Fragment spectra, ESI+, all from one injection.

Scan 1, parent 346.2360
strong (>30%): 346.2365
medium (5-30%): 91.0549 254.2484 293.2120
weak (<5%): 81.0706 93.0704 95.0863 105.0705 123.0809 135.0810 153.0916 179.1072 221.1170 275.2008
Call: The ion is C19H33NNaO3+. Another ion of the same compound would help confirm this. It comes off at 4.5 min.
Fragment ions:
  346.2365 precursor
  293.2120 C18H29O3+
  275.2008 C18H27O2+
  254.2484 C16H32NO+
  179.1072 C11H15O2+
  153.0916 C9H13O2+
  135.0810 C9H11O+
  123.0809 C8H11O+
  105.0705 C8H9+
  95.0863 C7H11+
  93.0704 C7H9+
  91.0549 C7H7+
  81.0706 C6H9+

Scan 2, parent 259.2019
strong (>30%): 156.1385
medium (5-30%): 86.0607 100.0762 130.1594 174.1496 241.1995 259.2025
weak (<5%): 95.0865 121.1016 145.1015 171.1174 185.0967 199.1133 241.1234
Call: Likely formula C13H26N2O3 ([M+H]+, ion C13H27N2O3+). Class: Carboxylic acids and derivatives. It comes off at 4.6 min.
Fragment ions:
  259.2025 precursor
  174.1496 C9H20NO2+
  156.1385 C9H18NO+
  130.1594 C8H20N+
  100.0762 C5H10NO+
  86.0607 C4H8NO+

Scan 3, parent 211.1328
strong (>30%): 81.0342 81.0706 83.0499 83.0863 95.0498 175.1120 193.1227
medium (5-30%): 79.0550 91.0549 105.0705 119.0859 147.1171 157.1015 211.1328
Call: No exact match. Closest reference: Brassylic acid, O=C(O)CCCCCCCCCCCC(=O)O ([M+H-H2O]+ 227.1642), shifted by -16.0313 (-CH4). 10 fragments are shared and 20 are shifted. Ion formula C12H19O3+. Treat the relationship as a lead only. It comes off at 4.6 min.
Fragment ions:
  211.1328 precursor
  193.1227 C12H17O2+
  175.1120 C12H15O+
  157.1015 C12H13+
  147.1171 C11H15+
  119.0859 C9H11+
  105.0705 C8H9+
  95.0498 C6H7O+
  91.0549 C7H7+
  83.0863 C6H11+
  83.0499 C5H7O+
  81.0706 C6H9+
  81.0342 C5H5O+
  79.0550 C6H7+

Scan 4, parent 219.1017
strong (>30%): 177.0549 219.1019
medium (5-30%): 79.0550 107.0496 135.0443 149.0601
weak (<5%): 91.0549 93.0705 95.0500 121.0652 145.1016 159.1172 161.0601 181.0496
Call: The ion is C13H15O3+. It comes off at 4.5 min.
Fragment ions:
  219.1019 precursor
  177.0549 C10H9O3+
  149.0601 C9H9O2+
  135.0443 C8H7O2+
  121.0652 C8H9O+
  107.0496 C7H7O+
  93.0705 C7H9+
  79.0550 C6H7+

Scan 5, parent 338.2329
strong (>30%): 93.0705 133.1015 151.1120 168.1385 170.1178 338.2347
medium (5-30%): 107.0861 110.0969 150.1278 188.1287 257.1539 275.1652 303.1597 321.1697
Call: The ion is C19H32NO4+. It comes off at 4.5 min.
Fragment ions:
  338.2347 precursor
  275.1652 C17H23O3+
  257.1539 C17H21O2+
  188.1287 C9H18NO3+
  170.1178 C9H16NO2+
  168.1385 C10H18NO+
  151.1120 C10H15O+
  150.1278 C10H16N+
  133.1015 C10H13+
  110.0969 C7H12N+
  107.0861 C8H11+
  93.0705 C7H9+

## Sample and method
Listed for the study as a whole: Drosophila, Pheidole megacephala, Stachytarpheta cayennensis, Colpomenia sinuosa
Acquired on: Q Exactive
Preparation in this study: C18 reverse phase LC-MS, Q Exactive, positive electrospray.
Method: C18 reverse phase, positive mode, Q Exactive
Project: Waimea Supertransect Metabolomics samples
